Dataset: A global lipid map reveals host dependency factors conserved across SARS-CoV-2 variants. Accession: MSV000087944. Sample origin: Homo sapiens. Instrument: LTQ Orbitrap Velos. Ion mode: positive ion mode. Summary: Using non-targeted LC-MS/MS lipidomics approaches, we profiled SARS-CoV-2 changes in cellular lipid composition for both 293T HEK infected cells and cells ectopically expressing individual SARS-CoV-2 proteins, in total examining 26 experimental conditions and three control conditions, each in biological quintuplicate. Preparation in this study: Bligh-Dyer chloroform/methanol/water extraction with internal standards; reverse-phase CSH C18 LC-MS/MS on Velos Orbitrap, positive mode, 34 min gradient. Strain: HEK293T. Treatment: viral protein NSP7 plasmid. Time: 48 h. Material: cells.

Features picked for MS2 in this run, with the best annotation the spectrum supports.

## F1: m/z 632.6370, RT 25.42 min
252.270 14 C17H34N+
264.270 100 C18H34N+
265.274 7
282.281 24 C18H36NO+
Call: Composition C42H82NO2+; not identified further. Class: Sphingolipids.

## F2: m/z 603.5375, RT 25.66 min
93.070 9 C7H9+
95.086 50 C7H11+
97.065 2 C6H9O+
97.102 29 C7H13+
99.081 2 C6H11O+
107.086 10 C8H11+
109.102 33 C8H13+
111.081 3 C7H11O+
111.117 17 C8H15+
113.097 3 C7H13O+
121.102 30 C9H13+
123.117 14 C9H15+
125.133 3 C9H17+
127.112 2
135.117 29 C10H15+
137.133 6 C10H17+
139.112 2 C9H15O+
149.133 17 C11H17+
151.149 6 C11H19+
153.128 5 C10H17O+
163.149 8 C12H19+
165.165 6 C12H21+
167.144 2 C11H19O+
177.165 3 C13H21+
179.180 2
191.181 3 C14H23+
205.196 2
247.243 17 C18H31+
265.254 41 C18H33O+
603.537 100 C39H71O4+ (precursor)
Call: Composition C39H71O4+; not identified further. Class: Glycerolipids.

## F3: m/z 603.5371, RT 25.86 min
93.070 8 C7H9+
95.086 47 C7H11+
97.065 2 C6H9O+
97.102 31 C7H13+
99.081 2 C6H11O+
107.086 9 C8H11+
109.102 31 C8H13+
111.081 3 C7H11O+
111.117 16 C8H15+
113.097 3 C7H13O+
121.102 26 C9H13+
123.117 12 C9H15+
125.133 3 C9H17+
127.112 2
135.117 27 C10H15+
137.133 6 C10H17+
139.112 2
149.133 14 C11H17+
151.149 6 C11H19+
153.128 3 C10H17O+
163.149 7 C12H19+
165.165 6 C12H21+
167.144 1
177.165 4 C13H21+
179.180 2
191.180 2 C14H23+
205.196 2
247.243 16 C18H31+
265.254 41 C18H33O+
603.538 100 C39H71O4+ (precursor)
Call: Composition C39H71O4+; not identified further. Class: Glycerolipids.

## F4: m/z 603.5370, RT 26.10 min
93.070 10 C7H9+
95.086 48 C7H11+
97.065 2
97.102 29 C7H13+
99.081 3 C6H11O+
107.086 10 C8H11+
109.102 31 C8H13+
111.081 3 C7H11O+
111.117 15 C8H15+
113.096 3 C7H13O+
121.102 29 C9H13+
123.117 14 C9H15+
125.097 1
125.133 3 C9H17+
127.112 2
135.117 28 C10H15+
137.133 6 C10H17+
139.112 2
149.133 14 C11H17+
151.149 7 C11H19+
153.128 4 C10H17O+
163.149 6 C12H19+
165.164 5 C12H21+
167.144 2 C11H19O+
177.164 3 C13H21+
191.181 2
247.243 16 C18H31+
265.254 40 C18H33O+
603.537 100 C39H71O4+ (precursor)
Call: Ion C39H71O4+, likely [M+H-H2O]+ of C39H72O5; structure open. Class: Glycerolipids.

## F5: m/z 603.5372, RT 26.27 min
93.070 8 C7H9+
95.086 43 C7H11+
97.065 2
97.102 29 C7H13+
99.081 2 C6H11O+
107.086 8 C8H11+
109.102 29 C8H13+
111.081 3 C7H11O+
111.117 14 C8H15+
113.096 3 C7H13O+
121.102 29 C9H13+
123.118 13 C9H15+
125.133 2 C9H17+
127.113 2 C8H15O+
135.118 26 C10H15+
137.134 5 C10H17+
139.113 3 C9H15O+
149.134 16 C11H17+
151.149 6 C11H19+
153.128 4 C10H17O+
163.149 5 C12H19+
165.165 6 C12H21+
167.144 1
177.165 3 C13H21+
179.180 2
191.180 2 C14H23+
205.196 2
247.244 15 C18H31+
265.254 35 C18H33O+
603.538 100 C39H71O4+ (precursor)
Call: Ion C39H71O4+, likely [M+H-H2O]+ of C39H72O5; structure open. Class: Glycerolipids.

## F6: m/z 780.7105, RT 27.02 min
467.468 5
481.463 44 C31H61O3+
493.495 8
495.468 65
507.486 67
509.484 58
521.462 51
523.554 10
535.500 100
537.521 9
549.488 23
563.532 73
577.538 23
591.584 5
745.652 7
762.917 4
763.731 18
Call: Composition C48H94NO6+; not identified further. Class: Glycerolipids.

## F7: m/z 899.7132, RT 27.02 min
91.055 1 C7H7+
93.070 1 C7H9+
95.086 2 C7H11+
97.102 1
99.967 4
99.973 1
109.102 2 C8H13+
119.087 1
121.102 1 C9H13+
123.117 1 C9H15+
131.086 1 C10H11+
133.102 1 C10H13+
135.117 1 C10H15+
137.133 1 C10H17+
211.207 1 C14H27O+
237.222 1 C16H29O+
239.239 1
265.254 1 C18H33O+
351.231 8 C22H32NaO2+
549.490 15 C35H65O4+
571.472 12 C35H64NaO4+
595.475 3 C39H63O4+
617.455 6
621.490 4
623.506 3
643.472 9 C41H64NaO4+
645.487 8 C41H66NaO4+
649.521 2
671.503 7 C43H68NaO4+
899.713 100 C57H96NaO6+ (precursor)
Call: Best ion formula, uncertain: C57H96NaO6+.

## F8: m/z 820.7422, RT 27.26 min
95.086 21 C7H11+
97.102 12 C7H13+
109.102 16 C8H13+
111.117 7 C8H15+
121.102 12 C9H13+
123.117 10 C9H15+
135.118 12 C10H15+
137.133 6 C10H17+
149.133 6 C11H17+
211.207 10 C14H27O+
219.212 6 C16H27+
237.223 17 C16H29O+
239.238 4 C16H31O+
247.243 5 C18H31+
265.254 16 C18H33O+
268.301 3
311.260 3
521.459 96 C33H61O4+
522.463 7
547.475 29 C35H63O4+
549.491 100 C35H65O4+
550.494 8
575.506 55 C37H67O4+
576.510 4
577.522 6 C37H69O4+
603.538 14 C39H71O4+
Call: [M+NH4]+ of TG 48:2, C51H94O6 (rule-based lipid annotation).

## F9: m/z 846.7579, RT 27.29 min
93.070 3
95.086 17 C7H11+
97.102 10 C7H13+
107.086 3
109.102 12 C8H13+
111.117 6 C8H15+
121.102 13 C9H13+
123.117 8 C9H15+
135.118 14 C10H15+
137.133 5 C10H17+
149.133 8 C11H17+
219.212 6 C16H27+
237.223 19 C16H29O+
247.243 4 C18H31+
265.254 14 C18H33O+
311.260 5 C19H35O3+
339.291 4 C21H39O3+
547.475 74 C35H63O4+
549.490 5 C35H65O4+
573.491 4
575.506 100 C37H67O4+
577.522 5 C37H69O4+
601.522 4 C39H69O4+
603.537 9 C39H71O4+
Call: Level 3: TG 50:3 | C53H96O6 | [M+NH4]+.

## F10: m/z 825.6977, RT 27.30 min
95.088 1
97.103 1
109.104 1
111.119 1
121.104 1
123.120 1
135.120 1
211.207 1 C14H27O+
237.223 1 C16H29O+
265.254 1 C18H33O+
521.460 8 C33H61O4+
522.462 1
543.442 8 C33H60NaO4+
544.447 1
547.475 4 C35H63O4+
549.491 11 C35H65O4+
550.494 1
569.457 5 C35H62NaO4+
570.461 1
571.473 10
572.478 1
575.507 5 C37H67O4+
577.522 1 C37H69O4+
597.489 6 C37H66NaO4+
598.494 1
599.505 1
603.539 1 C39H71O4+
625.520 1 C39H70NaO4+
825.699 100 C51H94NaO6+ (precursor)
Call: Ion C51H94NaO6+, likely [M+Na]+ of C51H94O6; structure open. Class: Glycerolipids.

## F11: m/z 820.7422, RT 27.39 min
93.070 3
95.086 22 C7H11+
97.102 10 C7H13+
107.086 3
109.102 16 C8H13+
111.081 4
111.117 6 C8H15+
121.102 13 C9H13+
123.117 12 C9H15+
135.118 13 C10H15+
137.133 8 C10H17+
149.133 6 C11H17+
151.149 3
163.149 3
211.207 9 C14H27O+
219.212 10 C16H27+
237.223 16 C16H29O+
239.238 10 C16H31O+
263.239 5 C18H31O+
265.254 7 C18H33O+
268.301 18 C18H38N+
269.305 5
285.244 5 C17H33O3+
311.260 7 C19H35O3+
313.275 8 C19H37O3+
339.290 4 C21H39O3+
521.459 42 C33H61O4+
523.475 36 C33H63O4+
547.475 68 C35H63O4+
549.491 100 C35H65O4+
575.506 56 C37H67O4+
577.522 13 C37H69O4+
603.537 4
Call: Level 3: TG 48:2 | C51H94O6 | [M+NH4]+. Sum composition; the individual chains are not resolved.

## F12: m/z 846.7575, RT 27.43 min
93.070 8 C7H9+
95.086 39 C7H11+
97.102 16 C7H13+
107.086 7 C8H11+
109.102 25 C8H13+
111.081 5 C7H11O+
111.117 7 C8H15+
121.102 23 C9H13+
123.118 17 C9H15+
133.102 5 C10H13+
135.118 22 C10H15+
137.133 11 C10H17+
149.133 11 C11H17+
163.149 8 C12H19+
211.207 7 C14H27O+
219.212 12 C16H27+
237.223 19 C16H29O+
239.238 11 C16H31O+
245.228 6 C18H29+
247.244 5 C18H31+
263.239 11 C18H31O+
265.254 13 C18H33O+
285.244 4 C17H33O3+
289.255 4
311.260 11 C19H35O3+
313.275 8 C19H37O3+
337.276 4 C21H37O3+
339.291 13 C21H39O3+
523.475 13 C33H63O4+
547.475 59 C35H63O4+
549.491 79 C35H65O4+
573.491 66 C37H65O4+
575.507 100 C37H67O4+
577.522 12 C37H69O4+
601.522 33 C39H69O4+
603.537 7 C39H71O4+
Call: Lipid: TG 50:3 (C53H96O6, [M+NH4]+). Sum composition; the individual chains are not resolved.

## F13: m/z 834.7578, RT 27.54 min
93.070 4
95.086 34 C7H11+
97.102 17 C7H13+
107.086 4 C8H11+
109.102 22 C8H13+
111.117 10 C8H15+
121.102 16 C9H13+
123.117 14 C9H15+
135.118 19 C10H15+
137.133 9 C10H17+
149.133 9 C11H17+
151.149 5 C11H19+
163.149 4 C12H19+
211.207 8 C14H27O+
219.212 6 C16H27+
225.222 4 C15H29O+
233.228 5 C17H29+
237.223 17 C16H29O+
239.238 7 C16H31O+
247.243 4 C18H31+
251.238 17 C17H31O+
265.254 17 C18H33O+
313.276 3
339.290 3
521.459 8 C33H61O4+
535.475 97 C34H63O4+
537.490 4
547.475 6 C35H63O4+
549.491 100 C35H65O4+
561.491 55 C36H65O4+
563.506 92 C36H67O4+
575.506 34 C37H67O4+
577.523 7 C37H69O4+
589.522 50 C38H69O4+
591.537 4
603.536 4
Call: [M+NH4]+ of TG 49:2, C52H96O6 (rule-based lipid annotation). Sum composition; the individual chains are not resolved.

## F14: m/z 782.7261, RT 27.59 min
481.476 9
495.508 25
509.520 100
523.521 77
537.549 95
551.537 16
565.572 19
579.609 4 C39H79O2+
723.526 11
Call: Composition C48H96NO6+; not identified further.

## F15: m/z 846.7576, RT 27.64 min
91.055 4 C7H7+
93.070 8 C7H9+
95.086 29 C7H11+
97.102 10 C7H13+
107.086 5 C8H11+
109.102 18 C8H13+
111.117 5 C8H15+
119.086 4 C9H11+
121.102 16 C9H13+
123.117 10 C9H15+
133.102 6 C10H13+
135.118 14 C10H15+
137.133 6 C10H17+
149.133 6 C11H17+
151.149 4 C11H19+
163.149 5 C12H19+
184.075 4
205.196 4
217.196 7 C16H25+
235.206 5 C16H27O+
239.238 15 C16H31O+
247.243 6 C18H31+
265.254 12 C18H33O+
268.301 4 C18H38N+
271.243 4 C20H31+
285.245 4
313.275 16 C19H37O3+
339.291 6 C21H39O3+
523.475 14 C33H63O4+
547.474 47 C35H63O4+
549.491 11 C35H65O4+
551.507 11 C35H67O4+
573.490 49 C37H65O4+
575.506 19 C37H67O4+
577.521 100 C37H69O4+
601.521 5 C39H69O4+
Call: Level 3: TG 50:3 | C53H96O6 | [M+NH4]+.

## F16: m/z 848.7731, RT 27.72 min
95.086 19 C7H11+
97.102 10 C7H13+
109.102 14 C8H13+
111.117 5 C8H15+
121.102 8 C9H13+
123.117 8 C9H15+
135.118 9 C10H15+
137.133 5 C10H17+
149.133 5 C11H17+
211.207 7 C14H27O+
237.223 8 C16H29O+
239.238 5 C16H31O+
247.243 5 C18H31+
265.254 20 C18H33O+
266.257 3
339.291 4
549.491 100 C35H65O4+
550.494 39
575.506 36 C37H67O4+
576.510 16
577.522 36 C37H69O4+
578.525 15
603.538 28 C39H71O4+
604.541 12
Call: triacylglycerol; TG 50:2; C53H98O6; [M+NH4]+.

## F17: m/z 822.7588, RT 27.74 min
95.086 21 C7H11+
97.102 9 C7H13+
109.102 16 C8H13+
111.117 6 C8H15+
121.102 4
123.117 8 C9H15+
135.118 4 C10H15+
137.133 5 C10H17+
211.207 14 C14H27O+
239.238 15 C16H31O+
247.243 4
265.254 13 C18H33O+
313.275 3
523.475 89 C33H63O4+
549.491 100 C35H65O4+
551.506 14 C35H67O4+
577.522 84 C37H69O4+
Call: [M+NH4]+ of TG 48:1, C51H96O6 (rule-based lipid annotation). Sum composition; the individual chains are not resolved.

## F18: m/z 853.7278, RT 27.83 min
94.859 5
94.971 1
95.088 1
97.104 1
109.104 1
121.104 1
123.120 1
135.120 1
237.223 1 C16H29O+
239.238 1 C16H31O+
265.254 2 C18H33O+
549.491 11 C35H65O4+
550.494 2
551.506 1 C35H67O4+
571.473 12 C35H64NaO4+
572.476 2
573.490 1
575.506 9 C37H67O4+
576.510 2
577.522 8 C37H69O4+
578.525 2
597.488 10 C37H66NaO4+
598.492 2
599.504 8 C37H68NaO4+
600.507 1
603.537 2 C39H71O4+
625.519 2 C39H70NaO4+
853.730 100 C53H98NaO6+ (precursor)
Call: Ion C53H98NaO6+, likely [M+Na]+ of C53H98O6; structure open. Class: Glycerolipids.
